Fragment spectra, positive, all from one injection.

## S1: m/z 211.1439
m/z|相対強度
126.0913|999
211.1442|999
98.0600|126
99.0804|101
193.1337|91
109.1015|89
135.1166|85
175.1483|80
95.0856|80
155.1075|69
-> Composition C11H19N2O2+; not identified further. Estimated probability 0.99. It comes off at 1.7 min.
Peaks: m/z 95.0856 C7H11+; m/z 98.0600 C5H8NO+; m/z 99.0804 C6H11O+; m/z 109.1015 C8H13+; m/z 126.0913 C7H12NO+ loss of C4H7NO; m/z 135.1166 C10H15+ loss of CH4N2O2; m/z 155.1075 C9H15O2+ loss of C2H4N2; m/z 193.1337 C11H17N2O+ loss of H2O; m/z 211.1442 C11H19N2O2+ (precursor)

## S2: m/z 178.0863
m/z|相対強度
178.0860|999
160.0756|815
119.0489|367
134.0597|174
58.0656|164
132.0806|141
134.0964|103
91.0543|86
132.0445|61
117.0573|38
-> Composition C10H12NO2+; not identified further. Estimated probability 0.99. It comes off at 1.7 min.
Peaks: m/z 58.0656 C3H8N+; m/z 91.0543 C7H7+ loss of C3H5NO2; m/z 119.0489 C8H7O+ loss of C2H5NO; m/z 132.0445 C8H6NO+ loss of C2H6O; m/z 132.0806 C9H10N+ loss of CH2O2; m/z 134.0597 C8H8NO+ loss of C2H4O; m/z 134.0964 C9H12N+ loss of CO2; m/z 160.0756 C10H10NO+ loss of H2O; m/z 178.0860 C10H12NO2+ (precursor)

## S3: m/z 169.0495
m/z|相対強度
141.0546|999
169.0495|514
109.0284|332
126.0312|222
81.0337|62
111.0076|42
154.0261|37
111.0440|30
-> Ion C8H9O4+, likely [M+H]+ of C8H8O4; structure open. Estimated probability 0.84. It comes off at 1.8 min.
Possible structures for C8H8O4 [M+H]+ (probability): 0.30 2,6-Dimethoxyquinone, COC1=CC(=O)C=C(OC)C1=O; 0.17 2,5-Dimethoxy-1,4-benzoquinone, COC1=CC(=O)C(OC)=CC1=O; 0.09 4,5-dimethoxycyclohexa-3,5-diene-1,2-dione, COC1=CC(=O)C(=O)C=C1OC; 0.05 3,5-dimethoxycyclohexa-3,5-diene-1,2-dione, COC1=CC(=O)C(=O)C(OC)=C1; 0.39 not listed
Peaks: m/z 81.0337 C5H5O+ loss of C3H4O3; m/z 109.0284 C6H5O2+ loss of C2H4O2; m/z 111.0076 C5H3O3+ loss of C3H6O; m/z 126.0312 C6H6O3+•; m/z 141.0546 C7H9O3+ loss of CO; m/z 169.0495 C8H9O4+ (precursor)

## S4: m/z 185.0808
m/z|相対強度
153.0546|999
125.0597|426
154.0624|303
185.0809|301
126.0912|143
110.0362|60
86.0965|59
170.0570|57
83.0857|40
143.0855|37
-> Putatively 3,4,5-Trimethoxyphenol (C9H12O4, [M+H]+): COc1cc(O)cc(OC)c1OC. Compound class: Phenols. It comes off at 1.8 min.
Peaks: m/z 125.0597 C7H9O2+ loss of C2H4O2; m/z 153.0546 C8H9O3+ loss of CH4O; m/z 154.0624 C8H10O3+•; m/z 185.0809 C9H13O4+ (precursor)

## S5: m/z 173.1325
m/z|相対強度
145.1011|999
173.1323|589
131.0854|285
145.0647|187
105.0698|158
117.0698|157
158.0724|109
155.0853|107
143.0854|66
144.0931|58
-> Composition C13H17+; not identified further. Estimated probability 1.00. It comes off at 1.8 min.
Peaks: m/z 105.0698 C8H9+ loss of C5H8; m/z 117.0698 C9H9+ loss of C4H8; m/z 131.0854 C10H11+ loss of C3H6; m/z 143.0854 C11H11+ loss of C2H6; m/z 145.1011 C11H13+ loss of C2H4; m/z 173.1323 C13H17+ (precursor)

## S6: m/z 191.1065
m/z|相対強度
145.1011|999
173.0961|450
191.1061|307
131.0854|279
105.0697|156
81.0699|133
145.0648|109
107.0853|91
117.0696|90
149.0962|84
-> Composition C12H15O2+; not identified further. Estimated probability 1.00. It comes off at 1.8 min.
Peaks: m/z 81.0699 C6H9+; m/z 105.0697 C8H9+ loss of C4H6O2; m/z 107.0853 C8H11+ loss of C4H4O2; m/z 117.0696 C9H9+ loss of C3H6O2; m/z 131.0854 C10H11+ loss of C2H4O2; m/z 145.0648 C10H9O+ loss of C2H6O; m/z 145.1011 C11H13+ loss of CH2O2; m/z 149.0962 C10H13O+ loss of C2H2O; m/z 173.0961 C12H13O+ loss of H2O; m/z 191.1061 C12H15O2+ (precursor)

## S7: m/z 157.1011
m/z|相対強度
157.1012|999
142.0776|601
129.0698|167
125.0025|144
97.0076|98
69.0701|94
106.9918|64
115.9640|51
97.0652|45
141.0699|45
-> Composition C12H13+; not identified further. This ion alone may not settle the call. Estimated probability 0.98. It comes off at 1.8 min.
Peaks: m/z 69.0701 C5H9+ loss of C7H4; m/z 129.0698 C10H9+ loss of C2H4; m/z 141.0699 C11H9+ loss of CH4; m/z 142.0776 C11H10+•; m/z 157.1012 C12H13+ (precursor)

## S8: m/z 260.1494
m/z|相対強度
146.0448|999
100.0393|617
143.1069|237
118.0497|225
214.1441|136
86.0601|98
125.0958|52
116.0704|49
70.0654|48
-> Ion C12H22NO5+, likely [M+H]+ of C12H21NO5; structure open. Likely class: Carboxylic acids and derivatives. Estimated probability 0.93. It comes off at 1.9 min.
Peaks: m/z 70.0654 C4H8N+; m/z 86.0601 C4H8NO+; m/z 100.0393 C4H6NO2+; m/z 116.0704 C5H10NO2+; m/z 118.0497 C4H8NO3+; m/z 125.0958 C8H13O+; m/z 143.1069 C8H15O2+; m/z 146.0448 C5H8NO4+; m/z 214.1441 C11H20NO3+ loss of CH2O2

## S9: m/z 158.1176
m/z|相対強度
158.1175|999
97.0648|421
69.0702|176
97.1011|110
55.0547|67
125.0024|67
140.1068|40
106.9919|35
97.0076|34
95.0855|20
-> Composition C8H16NO2+; not identified further. Estimated probability 1.00. It comes off at 1.9 min.
Peaks: m/z 55.0547 C4H7+; m/z 69.0702 C5H9+ loss of C3H7NO2; m/z 95.0855 C7H11+ loss of CH5NO2; m/z 97.0648 C6H9O+ loss of C2H7NO; m/z 97.1011 C7H13+ loss of CH3NO2; m/z 140.1068 C8H14NO+ loss of H2O; m/z 158.1175 C8H16NO2+ (precursor)

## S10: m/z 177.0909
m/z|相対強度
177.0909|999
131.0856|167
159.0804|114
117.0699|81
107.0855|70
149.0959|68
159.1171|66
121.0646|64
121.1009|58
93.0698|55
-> Composition C11H13O2+; not identified further. Estimated probability 1.00. It comes off at 1.9 min.
Peaks: m/z 93.0698 C7H9+ loss of C4H4O2; m/z 107.0855 C8H11+ loss of C3H2O2; m/z 117.0699 C9H9+ loss of C2H4O2; m/z 121.0646 C8H9O+ loss of C3H4O; m/z 131.0856 C10H11+ loss of CH2O2; m/z 149.0959 C10H13O+ loss of CO; m/z 159.0804 C11H11O+ loss of H2O; m/z 177.0909 C11H13O2+ (precursor)

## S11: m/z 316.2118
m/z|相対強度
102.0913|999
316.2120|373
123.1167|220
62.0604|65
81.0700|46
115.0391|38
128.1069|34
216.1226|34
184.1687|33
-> Ion C16H30NO5+, likely [M+H]+ of C16H29NO5; structure open. Likely class: Fatty Acyls. Estimated probability 0.90. It comes off at 1.9 min.
Possible structures for C16H29NO5 [M+H]+ (probability): 0.11 COC(=O)CCC(=O)OCCN1C(C)(C)CC(O)CC1(C)C; 0.03 CC1(C)CC(OC(=O)CCCC(=O)O)CC(C)(C)N1CCO (in silico); 0.03 COC(=O)CCC(=O)OC1CC(C)(C)N(CCO)C(C)(C)C1 (in silico); 0.83 not listed
Peaks: m/z 62.0604 C2H8NO+; m/z 81.0700 C6H9+; m/z 102.0913 C5H12NO+; m/z 123.1167 C9H15+; m/z 316.2120 C16H30NO5+ (precursor)

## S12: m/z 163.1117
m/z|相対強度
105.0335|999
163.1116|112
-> Composition C11H15O+; not identified further. Estimated probability 1.00. It comes off at 1.9 min.
Peaks: m/z 105.0335 C7H5O+ loss of C4H10; m/z 163.1116 C11H15O+ (precursor)

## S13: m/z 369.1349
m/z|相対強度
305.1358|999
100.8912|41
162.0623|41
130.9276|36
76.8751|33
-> Unassigned. It comes off at 1.9 min.

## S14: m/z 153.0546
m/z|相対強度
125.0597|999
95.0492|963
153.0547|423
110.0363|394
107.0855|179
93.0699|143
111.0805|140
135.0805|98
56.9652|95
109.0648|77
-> Composition C8H9O3+; not identified further. Estimated probability 1.00. It comes off at 2.0 min.
Peaks: m/z 95.0492 C6H7O+ loss of C2H2O2; m/z 109.0648 C7H9O+ loss of CO2; m/z 110.0363 C6H6O2+•; m/z 125.0597 C7H9O2+ loss of CO; m/z 153.0547 C8H9O3+ (precursor)

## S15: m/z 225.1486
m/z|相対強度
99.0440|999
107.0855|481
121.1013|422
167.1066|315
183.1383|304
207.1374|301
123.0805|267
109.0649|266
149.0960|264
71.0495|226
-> Composition C13H21O3+; not identified further. Estimated probability 1.00. It comes off at 2.0 min.
Peaks: m/z 71.0495 C4H7O+; m/z 99.0440 C5H7O2+; m/z 107.0855 C8H11+; m/z 109.0649 C7H9O+; m/z 123.0805 C8H11O+; m/z 149.0960 C10H13O+ loss of C3H8O2; m/z 167.1066 C10H15O2+ loss of C3H6O; m/z 183.1383 C11H19O2+ loss of C2H2O; m/z 207.1374 C13H19O2+ loss of H2O

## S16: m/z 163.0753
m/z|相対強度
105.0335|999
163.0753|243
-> Composition C10H11O2+; not identified further. Estimated probability 1.00. It comes off at 2.0 min.
Peaks: m/z 105.0335 C7H5O+ loss of C3H6O; m/z 163.0753 C10H11O2+ (precursor)

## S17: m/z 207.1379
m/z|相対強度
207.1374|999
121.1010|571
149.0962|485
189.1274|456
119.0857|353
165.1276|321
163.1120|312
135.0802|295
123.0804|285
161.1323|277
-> Composition C13H19O2+; not identified further. Estimated probability 1.00. Co-elutes with S15, which gives this ion as a fragment: possibly formed in the source. It comes off at 2.1 min.
Peaks: m/z 119.0857 C9H11+ loss of C4H8O2; m/z 123.0804 C8H11O+ loss of C5H8O; m/z 135.0802 C9H11O+ loss of C4H8O; m/z 149.0962 C10H13O+ loss of C3H6O; m/z 161.1323 C12H17+ loss of CH2O2; m/z 163.1120 C11H15O+ loss of C2H4O; m/z 165.1276 C11H17O+ loss of C2H2O; m/z 189.1274 C13H17O+ loss of H2O; m/z 207.1374 C13H19O2+ (precursor)

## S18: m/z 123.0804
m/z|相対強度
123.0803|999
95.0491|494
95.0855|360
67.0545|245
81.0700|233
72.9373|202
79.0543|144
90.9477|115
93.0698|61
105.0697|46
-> Composition C8H11O+; not identified further. Estimated probability 1.00. It comes off at 2.1 min.
Peaks: m/z 67.0545 C5H7+ loss of C3H4O; m/z 79.0543 C6H7+ loss of C2H4O; m/z 81.0700 C6H9+ loss of C2H2O; m/z 93.0698 C7H9+ loss of CH2O; m/z 95.0491 C6H7O+ loss of C2H4; m/z 95.0855 C7H11+ loss of CO; m/z 105.0697 C8H9+ loss of H2O; m/z 123.0803 C8H11O+ (precursor)

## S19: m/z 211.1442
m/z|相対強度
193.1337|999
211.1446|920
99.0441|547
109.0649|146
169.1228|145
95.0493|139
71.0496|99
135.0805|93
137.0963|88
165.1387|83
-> Ion C11H19N2O2+, likely [M+H]+ of C11H18N2O2; structure open. Estimated probability 0.95. It comes off at 2.1 min.
Possible structures for C11H18N2O2 [M+H]+ (probability): 0.49 8-(1H-imidazol-5-yl)octanoic acid, O=C(O)CCCCCCCc1cnc[nH]1; 0.51 not listed
Peaks: m/z 71.0496 C4H7O+; m/z 95.0493 C6H7O+; m/z 99.0441 C5H7O2+; m/z 109.0649 C7H9O+; m/z 135.0805 C9H11O+ loss of C2H8N2O; m/z 137.0963 C9H13O+ loss of C2H6N2O; m/z 165.1387 C10H17N2+ loss of CH2O2; m/z 169.1228 C10H17O2+ loss of CH2N2; m/z 193.1337 C11H17N2O+ loss of H2O; m/z 211.1446 C11H19N2O2+ (precursor)

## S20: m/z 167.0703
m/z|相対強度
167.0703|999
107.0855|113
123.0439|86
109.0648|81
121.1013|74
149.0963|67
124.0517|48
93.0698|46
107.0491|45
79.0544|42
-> Composition C9H11O3+; not identified further. Estimated probability 1.00. It comes off at 2.1 min.
Peaks: m/z 79.0544 C6H7+ loss of C3H4O3; m/z 93.0698 C7H9+ loss of C2H2O3; m/z 107.0491 C7H7O+ loss of C2H4O2; m/z 109.0648 C7H9O+ loss of C2H2O2; m/z 123.0439 C7H7O2+ loss of C2H4O; m/z 124.0517 C7H8O2+•; m/z 167.0703 C9H11O3+ (precursor)

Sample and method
Source given for the study: environmental samples
Instrument: Q Exactive
Sample: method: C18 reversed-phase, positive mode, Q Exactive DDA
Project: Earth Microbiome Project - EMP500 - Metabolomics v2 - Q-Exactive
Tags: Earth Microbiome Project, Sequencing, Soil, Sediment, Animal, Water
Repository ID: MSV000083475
